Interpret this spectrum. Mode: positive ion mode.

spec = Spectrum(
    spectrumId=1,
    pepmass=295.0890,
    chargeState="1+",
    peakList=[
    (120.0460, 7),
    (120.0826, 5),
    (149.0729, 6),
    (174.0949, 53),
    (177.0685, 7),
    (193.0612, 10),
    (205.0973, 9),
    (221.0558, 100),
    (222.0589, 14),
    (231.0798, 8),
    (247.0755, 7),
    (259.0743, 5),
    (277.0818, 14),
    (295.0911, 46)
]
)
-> Unassigned. Observed at 2.0 min.

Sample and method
Source: Mus musculus
Instrument: Q-Exactive
Preparation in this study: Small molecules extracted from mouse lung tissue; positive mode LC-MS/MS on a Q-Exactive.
Sample: medium: high-fat diet; genotype: LDLR knockout; method: positive mode LC-MS/MS, Q-Exactive; material: lung tissue
Study: Mouse Lung Tissue Extract
